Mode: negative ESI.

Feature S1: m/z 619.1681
dominant (>50%): 353.1032 [C20H17O6-]	371.2442
intermediate (15-50%): 59.0138 [C2H3O2-]	73.0296 [C3H5O2-]	251.0713 [C16H11O3-]	267.0660 [C16H11O4-]	279.0665 [C17H11O4-]	282.0903 [C17H14O4-•]	323.0580	338.0834	341.1033 [C19H17O6-]	395.1133 [C22H19O7-]
minor (<15%): 71.0139 [C3H3O2-]	85.0297 [C4H5O2-]	161.0242 [C9H5O3-]	294.0901 [C18H14O4-•]	295.0631	575.3066
Interpretation: Ion C29H31O15-, likely [M-H]- of C29H32O15; structure open. Estimated probability 0.94. CE 27.5.

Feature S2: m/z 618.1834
dominant (>50%): 161.0246 [C9H5O3-]
intermediate (15-50%): 109.0295 [C6H5O2-]	133.0296 [C8H5O2-]	135.0454 [C8H7O2-]	137.0246 [C7H5O3-]	153.0196 [C7H5O4-]	438.1414 [C20H24NO10-]	600.1734 [C29H30NO13- loss of H2O]
minor (<15%): 59.0139 [C2H3O2-]	85.0297	101.0245	179.0353 [C9H7O4-]	195.0300	464.1580 [C22H26NO10-]	618.1832 [C29H32NO14- precursor]
Interpretation: Ion C29H32NO14-, likely [M-H]- of C29H33NO14; structure open. Estimated probability 0.81. CE 27.5.

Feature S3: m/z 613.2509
dominant (>50%): 59.0139 [C2H3O2-]	569.2612 [C28H41O12- loss of CO2]
intermediate (15-50%): 71.0139 [C3H3O2-]	73.0295 [C3H5O2-]	101.0244 [C4H5O3-]	509.2403 [C26H37O10-]
minor (<15%): 83.0139 [C4H3O2-]	85.0295 [C4H5O2-]	89.0244 [C3H5O3-]	109.0298 [C6H5O2-]	113.0244 [C5H5O3-]	135.0453 [C8H7O2-]	153.0195 [C7H5O4-]	161.0246 [C9H5O3-]	195.0306 [C9H7O5-]	347.1866 [C20H27O5-]	477.1028	527.2528
Interpretation: Ion C29H41O14-, likely [M-H]- of C29H42O14; structure open. Estimated probability 0.94. CE 27.5.

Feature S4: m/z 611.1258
dominant (>50%): 119.0503 [C8H7O-]	149.0093 [C4H5O6-]	163.0402 [C9H7O3-]
intermediate (15-50%): 295.0463 [C13H11O8-]
minor (<15%): 59.0139 [C2H3O2-]	72.9931 [C2HO3-]	87.0088 [C3H3O3-]	103.0037 [C3H3O4-]	112.9883 [C4HO4-]
Interpretation: Ion C26H27O17-; neutral C26H28O17, RDBE 13; structure open. CE 27.5.

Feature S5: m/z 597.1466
dominant (>50%): 109.0295 [C6H5O2-]	153.0194 [C7H5O4-]
intermediate (15-50%): 73.0294 [C3H5O2-]	151.0037	152.0116 [C7H4O4-•]	195.0300 [C9H7O5-]	357.0830 [C15H17O10-]
minor (<15%): 59.0139 [C2H3O2-]	71.0139 [C3H3O2-]	81.0347 [C5H5O-]	101.0245 [C4H5O3-]	123.0088	125.0244 [C6H5O3-]	135.0453 [C8H7O2-]	179.0351 [C9H7O4-]	331.0828 [C17H15O7-]	349.0930 [C17H17O8-]	356.0753 [C15H16O10-•]
Interpretation: Ion C26H29O16-, likely [M-H]- of C26H30O16; structure open. Estimated probability 0.96. CE 27.5.

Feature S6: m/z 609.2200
dominant (>50%): 361.1661 [C20H25O6-]	505.2088 [C26H33O10-]
intermediate (15-50%): 59.0138 [C2H3O2-]	71.0138 [C3H3O2-]	121.0294 [C7H5O2-]	122.0373 [C7H6O2-•]	165.0557 [C9H9O3-]	523.2195 [C26H35O11- loss of C3H2O3]
minor (<15%): 85.0295 [C4H5O2-]	88.9880 [C2HO4-]	101.0245 [C4H5O3-]	109.0296 [C6H5O2-]	113.0246 [C5H5O3-]	147.0453 [C9H7O2-]	179.0712 [C10H11O3-]	313.1447 [C19H21O4-]	343.1553 [C20H23O5-]	346.1423
Interpretation: Ion C29H37O14-, likely [M-H]- of C29H38O14; structure open. Estimated probability 0.97. CE 27.5.
Ranked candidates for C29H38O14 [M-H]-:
  COc1cc(CC(CO)C(COC2OC(COC(=O)CC(=O)O)C(O)C(O)C2O)Cc2ccc(O)c(OC)c2)ccc1O (in silico), p=0.13
  something else, p=0.87

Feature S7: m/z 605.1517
dominant (>50%): 241.0509 [C14H9O4-]	269.0459 [C15H9O5-]	415.0676 [C20H15O10-]
intermediate (15-50%): 109.0295 [C6H5O2-]	121.0294 [C7H5O2-]	213.0560 [C13H9O3-]	267.0300	287.0568 [C15H11O6-]	295.0252	313.0356 [C16H9O7-]	355.0464 [C18H11O8-]	475.0886 [C22H19O12-]
minor (<15%): 133.0296 [C8H5O2-]	161.0246 [C9H5O3-]	223.0396	225.0563 [C14H9O3-]	239.0356	381.1824
Interpretation: Ion C28H29O15-, likely [M-H]- of C28H30O15; structure open. Estimated probability 0.92. CE 27.5.

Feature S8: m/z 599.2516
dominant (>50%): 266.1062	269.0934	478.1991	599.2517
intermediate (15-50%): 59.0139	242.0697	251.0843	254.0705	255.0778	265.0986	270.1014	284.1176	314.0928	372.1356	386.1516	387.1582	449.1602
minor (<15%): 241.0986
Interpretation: No confident match or formula. CE 27.5.

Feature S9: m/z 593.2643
dominant (>50%): 80.9652 [HO3S-]	593.2648 [C27H45O12S- precursor]
intermediate (15-50%): 79.9575	94.9809 [CH3O3S-]	225.0077 [C6H9O7S-]
minor (<15%): 59.0138 [C2H3O2-]	71.0139 [C3H3O2-]	78.9860 [CH3O2S-]	122.9761 [C2H3O4S-]	125.0244 [C6H5O3-]	134.9760 [C3H3O4S-]	148.9917 [C4H5O4S-]	151.0038	152.9866 [C3H5O5S-]	164.9860 [C4H5O5S-]	206.9971 [C6H7O6S-]	415.2714 [C22H39O7-]	555.0975
Interpretation: Ion C27H45O12S-, likely [M-H]- of C27H46O12S; structure open. Estimated probability 0.94. CE 27.5.

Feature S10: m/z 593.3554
dominant (>50%): 59.0138 [C2H3O2-]
intermediate (15-50%): 71.0137 [C3H3O2-]	113.0245 [C5H5O3-]	489.3434 [C26H49O8-]
minor (<15%): 83.0136	85.0296 [C4H5O2-]	89.0245 [C3H5O3-]	101.0243 [C4H5O3-]	133.0296 [C8H5O2-]	134.0376	135.0452 [C8H7O2-]	177.0189 [C9H5O4-]	178.0268	179.0351 [C9H7O4-]	280.0590 [C13H12O7-•]	345.3014 [C20H41O4-]	377.1231	507.3575
Interpretation: Ion C29H53O12-, likely [M-H]- of C29H54O12; structure open. Estimated probability 0.91. CE 27.5.

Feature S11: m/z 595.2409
dominant (>50%): 551.2512 [C28H39O11- loss of CO2]
intermediate (15-50%): 59.0138 [C2H3O2-]
minor (<15%): 71.0137 [C3H3O2-]	73.0295 [C3H5O2-]	85.0297	101.0247 [C4H5O3-]	113.0246 [C5H5O3-]	133.0296	152.9963	161.0243	227.1659 [C13H23O3-]	303.1968 [C19H27O3-]	373.2603	465.2491 [C25H37O8-]	509.2420	552.2582
Interpretation: Ion C29H39O13-, likely [M-H]- of C29H40O13; structure open. Estimated probability 0.94. CE 27.5.

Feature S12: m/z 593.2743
dominant (>50%): 78.9590 [O3P-]	152.9959 [C3H6O5P-]	277.2176 [C18H29O2-]	593.2744 [C27H46O12P- precursor]
intermediate (15-50%): 241.0124 [C6H10O8P-]
minor (<15%): 59.0137	96.9695 [H2O4P-]	223.0019 [C6H8O7P-]	259.0217	315.0481 [C9H16O10P-]
Interpretation: lysophosphatidylinositol; LPI 18:3; C27H47O12P; [M-H]-. CE 27.5.

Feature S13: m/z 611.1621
dominant (>50%): 150.0323 [C8H6O3-•]	165.0557 [C9H9O3-]	167.0350 [C8H7O4-]
intermediate (15-50%): 108.0218 [C6H4O2-•]	123.0453 [C7H7O2-]	149.0245 [C8H5O3-]	152.0116 [C7H4O4-•]	195.0665 [C10H11O4-]	315.0878 [C17H15O6-]	363.1090 [C18H19O8-]
minor (<15%): 59.0139 [C2H3O2-]	121.0294 [C7H5O2-]	122.0374 [C7H6O2-•]	151.0036	164.0481	180.0426	209.0457 [C10H9O5-]	256.0742 [C15H12O4-•]
Interpretation: Ion C27H31O16-, likely [M-H]- of C27H32O16; structure open. Estimated probability 0.84. CE 27.5.

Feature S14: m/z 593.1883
dominant (>50%): 109.0295 [C6H5O2-]	150.0323 [C8H6O3-•]	153.0195 [C7H5O4-]	165.0557 [C9H9O3-]	193.0506 [C10H9O4-]	195.0300 [C9H7O5-]
intermediate (15-50%): 121.0294 [C7H5O2-]	134.0374 [C8H6O2-•]	135.0452 [C8H7O2-]	149.0243 [C8H5O3-]	152.0114 [C7H4O4-•]	160.0165	175.0401 [C10H7O3-]	178.0274 [C9H6O4-•]	195.0665 [C10H11O4-]	255.0514 [C11H11O7-]	341.1035 [C19H17O6-]	405.0830 [C19H17O10-]
Interpretation: Ion C28H33O14-, likely [M-H]- of C28H34O14; structure open. Estimated probability 0.91. CE 27.5.

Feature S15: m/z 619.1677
dominant (>50%): 341.1032 [C19H17O6-]	353.1033 [C20H17O6-]
intermediate (15-50%): 251.0715 [C16H11O3-]	267.0664 [C16H11O4-]	279.0664 [C17H11O4-]	282.0897 [C17H14O4-•]	309.0769 [C18H13O5-]	323.0562 [C18H11O6-]	338.0798 [C19H14O6-•]	371.1143 [C20H19O7-]	395.1143 [C22H19O7-]
minor (<15%): 239.0717 [C15H11O3-]	263.0712 [C17H11O3-]	294.0537 [C17H10O5-•]	294.0898 [C18H14O4-•]	295.0615 [C17H11O5-]	323.0928 [C19H15O5-]	326.0802 [C18H14O6-•]
Interpretation: Ion C29H31O15-, likely [M-H]- of C29H32O15; structure open. Estimated probability 0.95. CE 27.5.

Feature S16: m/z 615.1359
dominant (>50%): 119.0502 [C8H7O-]	163.0402 [C9H7O3-]
minor (<15%): 71.0138 [C3H3O2-]	93.0346	115.0039 [C4H3O4-]	135.0453 [C8H7O2-]	161.0245 [C9H5O3-]	179.0350	279.0513 [C13H11O7-]	335.0779
Interpretation: Ion formula C29H27O15-; adduct and structure open. Estimated probability 0.96. CE 27.5.

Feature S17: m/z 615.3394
dominant (>50%): 319.2281 [C20H31O3-]
intermediate (15-50%): 59.0138 [C2H3O2-]	253.0932 [C9H17O8-]	301.2173 [C20H29O2-]
minor (<15%): 61.9881	71.0141 [C3H3O2-]	78.9591	89.0246 [C3H5O3-]	101.0245 [C4H5O3-]	113.0979	121.1024	152.9951	161.0459	175.1493 [C13H19-]	192.9837	219.1395 [C14H19O2-]	257.2278 [C19H29-]	274.7712
Interpretation: Ion formula C31H51O12-; adduct and structure open. Estimated probability 0.95. CE 27.5.

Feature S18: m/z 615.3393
dominant (>50%): 319.2283 [C20H31O3-]
intermediate (15-50%): 59.0139 [C2H3O2-]	219.1392 [C14H19O2-]	253.0932 [C9H17O8-]	257.2279 [C19H29-]	301.2179 [C20H29O2-]
minor (<15%): 57.0346	61.9883	71.0138 [C3H3O2-]	85.0295	89.0245 [C3H5O3-]	101.0246 [C4H5O3-]	113.0245 [C5H5O3-]	113.0972 [C7H13O-]	121.1023	161.0458	175.1496 [C13H19-]	203.1804
Interpretation: Ion formula C31H51O12-; adduct and structure open. Estimated probability 0.95. CE 27.5.

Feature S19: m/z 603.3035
dominant (>50%): 59.0139 [C2H3O2-]	289.1814 [C18H25O3-]	307.1920 [C18H27O4-]
intermediate (15-50%): 101.0248 [C4H5O3-]	185.1188 [C10H17O3-]	209.1187 [C12H17O3-]	245.1911 [C17H25O-]	253.0933 [C9H17O8-]
minor (<15%): 71.0142 [C3H3O2-]	83.0145 [C4H3O2-]	89.0247 [C3H5O3-]	97.0661 [C6H9O-]	113.0250 [C5H5O3-]	120.0458	125.0974 [C8H13O-]	163.1129 [C11H15O-]	191.1449 [C13H19O-]	207.1040
Interpretation: Ion formula C29H47O13-; adduct and structure open. Estimated probability 0.95. CE 27.5.

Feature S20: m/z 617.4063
dominant (>50%): 309.2077 [C18H29O4-]
intermediate (15-50%): 209.1188 [C12H17O3-]	291.1971 [C18H27O3-]	307.1918 [C18H27O4-]	325.2021 [C18H29O5-]
minor (<15%): 78.9591	83.0503 [C5H7O-]	127.0765 [C7H11O2-]	152.9958	153.1285 [C10H17O-]	181.1239 [C11H17O2-]	185.1182 [C10H17O3-]	197.1179 [C11H17O3-]	207.1394	289.1811 [C18H25O3-]	581.3848 [C36H53O6- loss of 2 H2O]	599.3941 [C36H55O7- loss of H2O]	617.4069 [C36H57O8- precursor]
Interpretation: Tentative composition C36H57O8-. Estimated probability 0.77. CE 27.5.

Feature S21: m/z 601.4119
dominant (>50%): 289.1814 [C18H25O3-]	307.1918 [C18H27O4-]
intermediate (15-50%): 245.1908 [C17H25O-]	293.2130 [C18H29O3-]	325.2033 [C18H29O5-]
minor (<15%): 116.9284	123.0452	125.0971 [C8H13O-]	153.0922 [C9H13O2-]	163.1132 [C11H15O-]	171.1024 [C9H15O3-]	185.1184 [C10H17O3-]	191.1441 [C13H19O-]	195.1393 [C12H19O2-]	207.1021 [C12H15O3-]	209.1185 [C12H17O3-]	223.1340	565.3889 [C36H53O5- loss of 2 H2O]
Interpretation: Ion formula C36H57O7-; adduct and structure open. Estimated probability 0.96. CE 27.5.

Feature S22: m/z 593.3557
dominant (>50%): 59.0139 [C2H3O2-]
intermediate (15-50%): 71.0139 [C3H3O2-]	113.0246 [C5H5O3-]	489.3433 [C26H49O8-]	507.3535 [C26H51O9- loss of C3H2O3]
minor (<15%): 57.0346	73.0296 [C3H5O2-]	83.0138	85.0297 [C4H5O2-]	89.0245 [C3H5O3-]	95.0142	101.0243 [C4H5O3-]	119.0355	133.0297 [C8H5O2-]	137.0244	161.0464	179.0353	345.3020 [C20H41O4-]
Interpretation: Ion C29H53O12-, likely [M-H]- of C29H54O12; structure open. Estimated probability 0.93. CE 27.5.

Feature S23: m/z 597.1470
dominant (>50%): 109.0296 [C6H5O2-]	153.0195 [C7H5O4-]
intermediate (15-50%): 59.0138 [C2H3O2-]	73.0294 [C3H5O2-]	125.0243 [C6H5O3-]	151.0038	152.0116 [C7H4O4-•]	195.0298 [C9H7O5-]	357.0834 [C15H17O10-]
minor (<15%): 71.0138 [C3H3O2-]	81.0346 [C5H5O-]	101.0242 [C4H5O3-]	107.0141	123.0088	207.0302 [C10H7O5-]	225.0401 [C10H9O6-]	331.0832 [C17H15O7-]	356.0754 [C15H16O10-•]
Interpretation: Ion C26H29O16-, likely [M-H]- of C26H30O16; structure open. Estimated probability 0.96. CE 27.5.

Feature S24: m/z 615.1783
dominant (>50%): 59.0138 [C2H3O2-]	85.0295 [C4H5O2-]	129.0194 [C5H5O4-]	291.0726 [C11H15O9-]
intermediate (15-50%): 71.0138 [C3H3O2-]	81.0346 [C5H5O-]	89.0244 [C3H5O3-]	99.0451 [C5H7O2-]	101.0244 [C4H5O3-]	111.0088 [C5H3O3-]	113.0245 [C5H5O3-]	127.0402 [C6H7O3-]
minor (<15%): 55.0188 [C3H3O-]	57.0346 [C3H5O-]	83.0139 [C4H3O2-]	83.0504 [C5H7O-]	96.9601	119.0349 [C4H7O4-]
Interpretation: Tentative composition C23H35O19-. Estimated probability 0.74. CE 27.5.

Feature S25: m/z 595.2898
dominant (>50%): 78.9590 [O3P-]	152.9960 [C3H6O5P-]	279.2332 [C18H31O2-]	595.2900 [C27H48O12P- precursor]
intermediate (15-50%): 96.9696 [H2O4P-]	241.0121 [C6H10O8P-]
minor (<15%): 150.9802	171.0067	223.0017 [C6H8O7P-]	315.0491 [C9H16O10P-]
Interpretation: Fragments are those of a lysophosphatidylinositol. Mass fits LPI 18:2, C27H49O12P, as [M-H]-. The chain is known only by its carbons and double bonds. CE 27.5.

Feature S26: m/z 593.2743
dominant (>50%): 78.9590 [O3P-]	152.9960 [C3H6O5P-]	277.2174 [C18H29O2-]	593.2744 [C27H46O12P- precursor]
intermediate (15-50%): 241.0122 [C6H10O8P-]
minor (<15%): 96.9696 [H2O4P-]	171.0062	223.0014 [C6H8O7P-]	315.0488 [C9H16O10P-]
Interpretation: LPI 18:3, C27H47O12P, [M-H]-; lysophosphatidylinositol by its class-specific fragments. The chain is known only by its carbons and double bonds. CE 27.5.

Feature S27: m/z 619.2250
dominant (>50%): 119.0502 [C8H7O-]	163.0401 [C9H7O3-]	293.1244 [C12H21O8-]
intermediate (15-50%): 59.0139 [C2H3O2-]	89.0245 [C3H5O3-]	131.0713 [C6H11O3-]
minor (<15%): 71.0139 [C3H3O2-]	85.0297 [C4H5O2-]	85.0659 [C5H9O-]	87.0088	101.0243 [C4H5O3-]	113.0246 [C5H5O3-]	133.0295 [C8H5O2-]	145.0296 [C9H5O2-]	161.0242	177.0193 [C9H5O4-]	325.0934 [C15H17O8-]	371.1339
Interpretation: Ion formula C27H39O16-; adduct and structure open. Estimated probability 0.96. CE 27.5.

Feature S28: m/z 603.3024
dominant (>50%): 59.0139 [C2H3O2-]	289.1814 [C18H25O3-]	307.1914 [C18H27O4-]
intermediate (15-50%): 209.1181 [C12H17O3-]	253.0926 [C9H17O8-]
minor (<15%): 71.0139 [C3H3O2-]	81.0349 [C5H5O-]	97.0298 [C5H5O2-]	101.0248 [C4H5O3-]	113.0252 [C5H5O3-]	125.0065	161.8234	163.1133 [C11H15O-]	191.1439 [C13H19O-]	219.8526	225.1124	245.1915 [C17H25O-]	511.3233
Interpretation: Ion formula C29H47O13-; adduct and structure open. Estimated probability 0.95. CE 27.5.

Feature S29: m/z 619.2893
dominant (>50%): 78.9590 [O3P-]	152.9960 [C3H6O5P-]	619.2902 [C29H48O12P- precursor]
intermediate (15-50%): 96.9695 [H2O4P-]	241.0121 [C6H10O8P-]	303.2332 [C20H31O2-]
minor (<15%): 59.0139 [C2H3O2-]	223.0013 [C6H8O7P-]	259.2433 [C19H31-]	315.0492 [C9H16O10P-]
Interpretation: [M-H]- of LPI 20:4, C29H49O12P (rule-based lipid annotation). CE 27.5.

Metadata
Species named by the depositors: Alsophila spinulosa
Acquired on: Q Exactive
Project: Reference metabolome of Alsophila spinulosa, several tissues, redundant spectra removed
